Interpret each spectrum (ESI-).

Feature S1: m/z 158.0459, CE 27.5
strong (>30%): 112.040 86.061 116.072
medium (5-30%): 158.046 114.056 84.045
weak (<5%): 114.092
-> Composition C6H8NO4-; not identified further. (p = 1.00).
Peak formulas, by exact mass: 84.045 C4H6NO- (C2H2O3 lost); 86.061 C4H8NO- (C2O3 lost); 112.040 C5H6NO2- (CH2O2 lost); 114.056 C5H8NO2- (CO2 lost); 158.046 precursor

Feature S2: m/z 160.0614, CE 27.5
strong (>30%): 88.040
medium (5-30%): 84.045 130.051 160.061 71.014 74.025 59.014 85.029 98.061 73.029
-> Composition C6H10NO4-; not identified further. Likely class: Carboxylic acids and derivatives. (p = 1.00).
Peak formulas, by exact mass: 59.014 C2H3O2- (C4H7NO2 lost); 71.014 C3H3O2- (C3H7NO2 lost); 73.029 C3H5O2- (C3H5NO2 lost); 74.025 C2H4NO2- (C4H6O2 lost); 84.045 C4H6NO- (C2H4O3 lost); 85.029 C4H5O2- (C2H5NO2 lost); 88.040 C3H6NO2- (C3H4O2 lost); 98.061 C5H8NO- (CH2O3 lost); 130.051 C5H8NO3- (CH2O lost); 160.061 precursor

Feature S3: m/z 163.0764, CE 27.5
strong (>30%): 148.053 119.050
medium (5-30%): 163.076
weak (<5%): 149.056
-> Composition C10H11O2-; not identified further. Likely class: Phenols. (p = 1.00).
Peak formulas, by exact mass: 119.050 C8H7O- (C2H4O lost); 148.053 C9H8O2-•; 163.076 precursor

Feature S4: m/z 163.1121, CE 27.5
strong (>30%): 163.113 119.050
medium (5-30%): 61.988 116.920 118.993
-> Composition C11H15O-; not identified further. (p = 0.91).
Peak formulas, by exact mass: 119.050 C8H7O- (C3H8 lost); 163.113 precursor

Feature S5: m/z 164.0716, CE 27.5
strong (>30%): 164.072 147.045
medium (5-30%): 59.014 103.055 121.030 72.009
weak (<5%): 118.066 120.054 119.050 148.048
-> Composition C9H10NO2-; not identified further. Likely class: Carboxylic acids and derivatives. (p = 1.00).
Peak formulas, by exact mass: 59.014 C2H3O2- (C7H7N lost); 72.009 C2H2NO2- (C7H8 lost); 103.055 C8H7- (CH3NO2 lost); 118.066 C8H8N- (CH2O2 lost); 119.050 C8H7O- (CH3NO lost); 121.030 C7H5O2- (C2H5N lost); 147.045 C9H7O2- (NH3 lost); 164.072 precursor

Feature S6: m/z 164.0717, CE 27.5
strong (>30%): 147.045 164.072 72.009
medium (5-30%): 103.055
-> Composition C9H10NO2-; not identified further. Likely class: Carboxylic acids and derivatives. (p = 1.00).
Peak formulas, by exact mass: 72.009 C2H2NO2- (C7H8 lost); 103.055 C8H7- (CH3NO2 lost); 147.045 C9H7O2- (NH3 lost); 164.072 precursor

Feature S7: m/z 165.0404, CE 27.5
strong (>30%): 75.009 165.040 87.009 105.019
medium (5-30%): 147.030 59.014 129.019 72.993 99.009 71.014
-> Composition C5H9O6-; not identified further. (p = 1.00).
Peak formulas, by exact mass: 59.014 C2H3O2- (C3H6O4 lost); 71.014 C3H3O2- (C2H6O4 lost); 72.993 C2HO3- (C3H8O3 lost); 75.009 C2H3O3- (C3H6O3 lost); 87.009 C3H3O3- (C2H6O3 lost); 99.009 C4H3O3- (CH6O3 lost); 105.019 C3H5O4- (C2H4O2 lost); 129.019 C5H5O4- (2 H2O lost); 147.030 C5H7O5- (H2O lost); 165.040 precursor

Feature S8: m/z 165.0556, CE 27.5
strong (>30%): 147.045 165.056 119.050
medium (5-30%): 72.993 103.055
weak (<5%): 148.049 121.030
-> [M-H]-, C9H10O3, O=C(O)C(O)Cc1ccccc1, 3-phenyllactic acid [level 2] Ambiguous: Tropic acid (O=C(O)C(CO)c1ccccc1) fits too. (Phenylpropanoids and polyketides > Phenylpropanoic acids). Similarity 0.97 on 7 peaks.
Peak formulas, by exact mass: 72.993 C2HO3- (C7H8 lost); 103.055 C8H7- (CH2O3 lost); 119.050 C8H7O- (CH2O2 lost); 147.045 C9H7O2- (H2O lost); 165.056 precursor

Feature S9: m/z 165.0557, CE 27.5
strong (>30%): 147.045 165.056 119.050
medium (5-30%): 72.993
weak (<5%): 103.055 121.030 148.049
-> Neutral formula C9H10O3 ([M-H]-); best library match 3-phenyllactic acid, SMILES c1ccc(CC(O)C(=O)O)cc1. The spectrum does not separate it from Tropic acid (O=C(O)C(CO)c1ccccc1). (Phenylpropanoic acids). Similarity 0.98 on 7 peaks.
Peak formulas, by exact mass: 72.993 C2HO3- (C7H8 lost); 103.055 C8H7- (CH2O3 lost); 119.050 C8H7O- (CH2O2 lost); 147.045 C9H7O2- (H2O lost); 165.056 precursor

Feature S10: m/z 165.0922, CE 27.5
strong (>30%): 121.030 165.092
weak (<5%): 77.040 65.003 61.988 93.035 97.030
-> Composition C10H13O2-; not identified further. (p = 1.00).
Peak formulas, by exact mass: 65.003 C4HO- (C6H12O lost); 77.040 C6H5- (C4H8O2 lost); 93.035 C6H5O- (C4H8O lost); 97.030 C5H5O2- (C5H8 lost); 121.030 C7H5O2- (C3H8 lost); 165.092 precursor

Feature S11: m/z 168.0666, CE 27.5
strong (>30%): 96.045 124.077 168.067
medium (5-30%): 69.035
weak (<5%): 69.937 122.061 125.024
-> Ion C8H10NO3-, likely [M-H]- of C8H11NO3; structure open. (p = 0.96).
Peak formulas, by exact mass: 69.035 C4H5O- (C4H5NO2 lost); 96.045 C5H6NO- (C3H4O2 lost); 122.061 C7H8NO- (CH2O2 lost); 124.077 C7H10NO- (CO2 lost); 125.024 C6H5O3- (C2H5N lost); 168.067 precursor

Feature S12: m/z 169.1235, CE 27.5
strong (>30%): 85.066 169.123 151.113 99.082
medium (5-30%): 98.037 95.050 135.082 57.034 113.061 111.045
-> Composition C10H17O2-; not identified further. (p = 0.97).
Peak formulas, by exact mass: 57.034 C3H5O- (C7H12O lost); 85.066 C5H9O- (C5H8O lost); 95.050 C6H7O- (C4H10O lost); 99.082 C6H11O- (C4H6O lost); 111.045 C6H7O2- (C4H10 lost); 113.061 C6H9O2- (C4H8 lost); 135.082 C9H11O- (CH6O lost); 151.113 C10H15O- (H2O lost); 169.123 precursor

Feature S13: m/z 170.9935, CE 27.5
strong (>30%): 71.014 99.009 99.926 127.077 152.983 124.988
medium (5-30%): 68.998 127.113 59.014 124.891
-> Composition C6H3O6-; not identified further. (p = 1.00).
Peak formulas, by exact mass: 68.998 C3HO2- (C3H2O4 lost); 71.014 C3H3O2- (C3O4 lost); 99.009 C4H3O3- (C2O3 lost)

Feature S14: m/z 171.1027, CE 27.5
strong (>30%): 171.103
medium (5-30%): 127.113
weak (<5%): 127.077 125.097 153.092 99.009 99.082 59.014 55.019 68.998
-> Composition C9H15O3-; not identified further. (p = 1.00).
Peak formulas, by exact mass: 55.019 C3H3O- (C6H12O2 lost); 59.014 C2H3O2- (C7H12O lost); 68.998 C3HO2- (C6H14O lost); 99.009 C4H3O3- (C5H12 lost); 99.082 C6H11O- (C3H4O2 lost); 125.097 C8H13O- (CH2O2 lost); 127.077 C7H11O2- (C2H4O lost); 127.113 C8H15O- (CO2 lost); 153.092 C9H13O2- (H2O lost); 171.103 precursor

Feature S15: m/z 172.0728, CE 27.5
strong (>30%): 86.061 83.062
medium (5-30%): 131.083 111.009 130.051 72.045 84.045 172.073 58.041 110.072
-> Ion C6H10N3O3-, likely [M-H]- of C6H11N3O3; structure open. (p = 0.99).
Peak formulas, by exact mass: 72.045 C3H6NO- (C3H4N2O2 lost); 83.062 C4H7N2- (C2H3NO3 lost); 84.045 C4H6NO- (C2H4N2O2 lost); 86.061 C4H8NO- (C2H2N2O2 lost); 110.072 C5H8N3- (CH2O3 lost); 111.009 C5H3O3- (CH7N3 lost); 130.051 C5H8NO3- (CH2N2 lost); 172.073 precursor
Candidates for C6H11N3O3 [M-H]-, with the chance of each: 2-oxoarginine, N=C(N)NCCCC(=O)C(=O)O 32%; 5-(hydrazinylmethylideneamino)-2-oxopentanoic acid, NN=CNCCCC(=O)C(=O)O 8%; none of these 60%

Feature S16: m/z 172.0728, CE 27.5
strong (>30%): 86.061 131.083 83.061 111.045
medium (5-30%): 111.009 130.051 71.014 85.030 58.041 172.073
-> Ion C6H10N3O3-, likely [M-H]- of C6H11N3O3; structure open. (p = 0.99).
Peak formulas, by exact mass: 71.014 C3H3O2- (C3H7N3O lost); 83.061 C4H7N2- (C2H3NO3 lost); 85.030 C4H5O2- (C2H5N3O lost); 86.061 C4H8NO- (C2H2N2O2 lost); 111.009 C5H3O3- (CH7N3 lost); 130.051 C5H8NO3- (CH2N2 lost); 172.073 precursor
Candidates for C6H11N3O3 [M-H]-, with the chance of each: 2-oxoarginine, N=C(N)NCCCC(=O)C(=O)O 32%; 5-(hydrazinylmethylideneamino)-2-oxopentanoic acid, NN=CNCCCC(=O)C(=O)O 8%; none of these 60%

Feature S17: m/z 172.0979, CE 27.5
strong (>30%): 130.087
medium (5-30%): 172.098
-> Composition C8H14NO3-; not identified further. Likely class: Carboxylic acids and derivatives. (p = 1.00).
Peak formulas, by exact mass: 130.087 C6H12NO2- (C2H2O lost); 172.098 precursor

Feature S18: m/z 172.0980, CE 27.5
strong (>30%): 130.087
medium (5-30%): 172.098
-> Composition C8H14NO3-; not identified further. (p = 1.00).
Peak formulas, by exact mass: 130.087 C6H12NO2- (C2H2O lost); 172.098 precursor

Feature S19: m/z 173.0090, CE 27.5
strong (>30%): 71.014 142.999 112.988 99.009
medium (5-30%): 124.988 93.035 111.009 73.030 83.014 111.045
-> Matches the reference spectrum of Dehydroascorbic acid. Formula C6H6O6, ion [M-H]-, structure O1C(=O)C(=O)C(=O)C1C(O)CO. Compound class: Organoheterocyclic compounds > Lactones.
Peak formulas, by exact mass: 71.014 C3H3O2- (C3H2O4 lost); 73.030 C3H5O2- (C3O4 lost); 83.014 C4H3O2- (C2H2O4 lost); 99.009 C4H3O3- (C2H2O3 lost); 111.009 C5H3O3- (CH2O3 lost); 112.988 C4HO4- (C2H4O2 lost); 142.999 C5H3O5- (CH2O lost)

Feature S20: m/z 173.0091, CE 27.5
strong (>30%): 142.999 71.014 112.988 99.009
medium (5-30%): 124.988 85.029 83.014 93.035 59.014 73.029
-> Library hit: Dehydroascorbic acid; C6H6O6; [M-H]-; OC(CO)C1OC(=O)C(=O)C1=O.
Peak formulas, by exact mass: 59.014 C2H3O2- acetate or sugar cross-ring ion; 71.014 C3H3O2- (C3H2O4 lost); 73.029 C3H5O2- (C3O4 lost); 83.014 C4H3O2- (C2H2O4 lost); 85.029 C4H5O2- (C2O4 lost); 99.009 C4H3O3- (C2H2O3 lost); 112.988 C4HO4- (C2H4O2 lost); 142.999 C5H3O5- (CH2O lost)

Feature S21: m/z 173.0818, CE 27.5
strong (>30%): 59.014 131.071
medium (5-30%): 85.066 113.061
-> Composition C8H13O4-; not identified further. (p = 1.00).
Peak formulas, by exact mass: 59.014 C2H3O2- (C6H10O2 lost); 85.066 C5H9O- (C3H4O3 lost); 113.061 C6H9O2- (C2H4O2 lost); 131.071 C6H11O3- (C2H2O lost)

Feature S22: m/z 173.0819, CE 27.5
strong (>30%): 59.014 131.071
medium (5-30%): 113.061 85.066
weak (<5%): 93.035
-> Composition C8H13O4-; not identified further. (p = 1.00).
Peak formulas, by exact mass: 59.014 C2H3O2- (C6H10O2 lost); 85.066 C5H9O- (C3H4O3 lost); 93.035 C6H5O- (C2H8O3 lost); 113.061 C6H9O2- (C2H4O2 lost); 131.071 C6H11O3- (C2H2O lost)

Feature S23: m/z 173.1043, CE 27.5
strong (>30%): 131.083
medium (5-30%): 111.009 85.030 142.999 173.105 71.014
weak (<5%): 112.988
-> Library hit: Arginine; C6H14N4O2; [M-H]-; N=C(N)NCCCC(N)C(=O)O. Belongs to Organic acids and derivatives / Carboxylic acids and derivatives. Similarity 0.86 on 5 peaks.
Peak formulas, by exact mass: 85.030 C4H5O2- (C2H8N4 lost); 131.083 C5H11N2O2- (CH2N2 lost); 173.105 precursor

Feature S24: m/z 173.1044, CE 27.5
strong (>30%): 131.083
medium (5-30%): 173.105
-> Best structure, with high confidence: Arginine, NC(N)=NCCCC(N)C(=O)O (C6H14N4O2, [M-H]-). Likely class: Carboxylic acids and derivatives. (p = 0.92).
Peak formulas, by exact mass: 131.083 C5H11N2O2- (CH2N2 lost); 173.105 precursor
Candidates for C6H14N4O2 [M-H]-, with the chance of each: Arginine, NC(N)=NCCCC(N)C(=O)O 92%; none of these 8%

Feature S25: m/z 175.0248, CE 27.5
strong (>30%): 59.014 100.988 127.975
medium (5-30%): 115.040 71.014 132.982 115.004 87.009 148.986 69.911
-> Composition C6H7O6-; not identified further. (p = 0.99).
Peak formulas, by exact mass: 59.014 C2H3O2- (C4H4O4 lost); 71.014 C3H3O2- (C3H4O4 lost); 87.009 C3H3O3- (C3H4O3 lost); 100.988 C3HO4- (C3H6O2 lost); 115.004 C4H3O4- (C2H4O2 lost); 127.975 C4O5-•

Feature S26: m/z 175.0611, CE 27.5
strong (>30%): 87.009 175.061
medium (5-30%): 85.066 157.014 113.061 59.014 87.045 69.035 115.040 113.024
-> Composition C7H11O5-; not identified further. (p = 1.00).
Peak formulas, by exact mass: 59.014 C2H3O2- (C5H8O3 lost); 69.035 C4H5O- (C3H6O4 lost); 85.066 C5H9O- (C2H2O4 lost); 87.009 C3H3O3- (C4H8O2 lost); 87.045 C4H7O2- (C3H4O3 lost); 113.024 C5H5O3- (C2H6O2 lost); 113.061 C6H9O2- (CH2O3 lost); 115.040 C5H7O3- (C2H4O2 lost); 175.061 precursor

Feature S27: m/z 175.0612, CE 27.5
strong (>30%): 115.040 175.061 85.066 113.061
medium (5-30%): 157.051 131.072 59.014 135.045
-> [M-H]-, C7H12O5, CC(C)C(O)(CC(=O)O)C(=O)O, 2-Isopropylmalic acid [level 2]. Compound class: Lipids and lipid-like molecules > Fatty Acyls. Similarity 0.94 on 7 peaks.
Peak formulas, by exact mass: 59.014 C2H3O2- acetate or sugar cross-ring ion; 85.066 C5H9O- (C2H2O4 lost); 113.061 C6H9O2- (CH2O3 lost); 115.040 C5H7O3- (C2H4O2 lost); 131.072 C6H11O3- (CO2 lost); 157.051 C7H9O4- (H2O lost); 175.061 precursor

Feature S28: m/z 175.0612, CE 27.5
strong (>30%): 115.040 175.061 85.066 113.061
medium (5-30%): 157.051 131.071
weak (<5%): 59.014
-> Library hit: 2-Isopropylmalic acid; C7H12O5; [M-H]-; O=C(O)CC(O)(C(=O)O)C(C)C. Compound class: Lipids and lipid-like molecules > Fatty Acyls. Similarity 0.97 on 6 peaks.
Peak formulas, by exact mass: 59.014 C2H3O2- acetate or sugar cross-ring ion; 85.066 C5H9O- (C2H2O4 lost); 113.061 C6H9O2- (CH2O3 lost); 115.040 C5H7O3- (C2H4O2 lost); 131.071 C6H11O3- (CO2 lost); 157.051 C7H9O4- (H2O lost); 175.061 precursor

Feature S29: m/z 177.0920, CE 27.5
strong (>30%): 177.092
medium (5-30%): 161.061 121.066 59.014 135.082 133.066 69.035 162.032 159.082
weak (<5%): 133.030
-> Ion C11H13O2-, likely [M-H]- of C11H14O2; structure open. (p = 0.97).
Peak formulas, by exact mass: 59.014 C2H3O2- (C9H10 lost); 69.035 C4H5O- (C7H8O lost); 121.066 C8H9O- (C3H4O lost); 133.030 C8H5O2- (C3H8 lost); 133.066 C9H9O- (C2H4O lost); 135.082 C9H11O- (C2H2O lost); 159.082 C11H11O- (H2O lost); 161.061 C10H9O2- (CH4 lost); 177.092 precursor

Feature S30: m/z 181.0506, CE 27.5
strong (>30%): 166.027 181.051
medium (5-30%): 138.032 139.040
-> Composition C9H9O4-; not identified further. Likely class: Organooxygen compounds. (p = 1.00).
Peak formulas, by exact mass: 138.032 C7H6O3-•; 139.040 C7H7O3- (C2H2O lost); 166.027 C8H6O4-•; 181.051 precursor

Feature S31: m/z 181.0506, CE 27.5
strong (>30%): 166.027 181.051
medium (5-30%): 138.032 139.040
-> Composition C9H9O4-; not identified further. Likely class: Organooxygen compounds. (p = 1.00).
Peak formulas, by exact mass: 138.032 C7H6O3-•; 139.040 C7H7O3- (C2H2O lost); 166.027 C8H6O4-•; 181.051 precursor

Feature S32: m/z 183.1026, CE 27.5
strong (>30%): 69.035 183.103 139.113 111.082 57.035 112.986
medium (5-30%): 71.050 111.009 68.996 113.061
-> Composition C10H15O3-; not identified further. (p = 1.00).
Peak formulas, by exact mass: 57.035 C3H5O- (C7H10O2 lost); 69.035 C4H5O- (C6H10O2 lost); 71.050 C4H7O- (C6H8O2 lost); 111.009 C5H3O3- (C5H12 lost); 111.082 C7H11O- (C3H4O2 lost); 113.061 C6H9O2- (C4H6O lost); 139.113 C9H15O- (CO2 lost); 183.103 precursor

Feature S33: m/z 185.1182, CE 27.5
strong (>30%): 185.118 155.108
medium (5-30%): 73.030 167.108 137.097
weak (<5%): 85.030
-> Level 4: C10H17O3-.
Peak formulas, by exact mass: 73.030 C3H5O2- (C7H12O lost); 85.030 C4H5O2- (C6H12O lost); 137.097 C9H13O- (CH4O2 lost); 155.108 C9H15O2- (CH2O lost); 167.108 C10H15O2- (H2O lost); 185.118 precursor

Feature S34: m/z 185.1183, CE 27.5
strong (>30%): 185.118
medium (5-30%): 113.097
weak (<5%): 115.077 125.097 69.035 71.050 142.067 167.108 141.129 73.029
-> Composition C10H17O3-; not identified further. (p = 1.00).
Peak formulas, by exact mass: 69.035 C4H5O- (C6H12O2 lost); 71.050 C4H7O- (C6H10O2 lost); 73.029 C3H5O2- (C7H12O lost); 113.097 C7H13O- (C3H4O2 lost); 115.077 C6H11O2- (C4H6O lost); 125.097 C8H13O- (C2H4O2 lost); 141.129 C9H17O- (CO2 lost); 167.108 C10H15O2- (H2O lost); 185.118 precursor

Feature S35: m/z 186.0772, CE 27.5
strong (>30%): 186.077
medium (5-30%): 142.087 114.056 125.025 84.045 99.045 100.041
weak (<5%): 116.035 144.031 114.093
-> Composition C8H12NO4-; not identified further. (p = 0.99).
Peak formulas, by exact mass: 84.045 C4H6NO- (C4H6O3 lost); 99.045 C5H7O2- (C3H5NO2 lost); 100.041 C4H6NO2- (C4H6O2 lost); 114.056 C5H8NO2- (C3H4O2 lost); 114.093 C6H12NO- (C2O3 lost); 116.035 C4H6NO3- (C4H6O lost); 125.025 C6H5O3- (C2H7NO lost); 142.087 C7H12NO2- (CO2 lost); 144.031 C5H6NO4- (C3H6 lost); 186.077 precursor

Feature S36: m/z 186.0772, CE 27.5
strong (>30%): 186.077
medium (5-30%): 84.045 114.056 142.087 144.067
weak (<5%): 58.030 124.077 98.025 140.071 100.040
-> Composition C8H12NO4-; not identified further. (p = 1.00).
Peak formulas, by exact mass: 58.030 C2H4NO- (C6H8O3 lost); 84.045 C4H6NO- (C4H6O3 lost); 98.025 C4H4NO2- (C4H8O2 lost); 100.040 C4H6NO2- (C4H6O2 lost); 114.056 C5H8NO2- (C3H4O2 lost); 124.077 C7H10NO- (CH2O3 lost); 140.071 C7H10NO2- (CH2O2 lost); 142.087 C7H12NO2- (CO2 lost); 144.067 C6H10NO3- (C2H2O lost); 186.077 precursor

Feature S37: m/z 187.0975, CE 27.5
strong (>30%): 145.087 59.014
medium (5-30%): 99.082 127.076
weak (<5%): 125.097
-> Composition C9H15O4-; not identified further. (p = 1.00).
Peak formulas, by exact mass: 59.014 C2H3O2- (C7H12O2 lost); 99.082 C6H11O- (C3H4O3 lost); 125.097 C8H13O- (CH2O3 lost); 127.076 C7H11O2- (C2H4O2 lost); 145.087 C7H13O3- (C2H2O lost)

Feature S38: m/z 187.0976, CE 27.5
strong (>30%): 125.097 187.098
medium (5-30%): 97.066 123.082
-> Ion C9H15O4-, likely [M-H]- of C9H16O4; structure open. (p = 0.89).
Peak formulas, by exact mass: 97.066 C6H9O- (C3H6O3 lost); 123.082 C8H11O- (CH2O2 + H2O lost); 125.097 C8H13O- (CH2O3 lost); 187.098 precursor
Candidates for C9H16O4 [M-H]-, with the chance of each: Azelaic acid, O=C(O)CCCCCCCC(=O)O 29%; none of these 71%

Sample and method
Species named by the depositors: Zanthoxylum armatum
MS platform: Q Exactive
Dataset: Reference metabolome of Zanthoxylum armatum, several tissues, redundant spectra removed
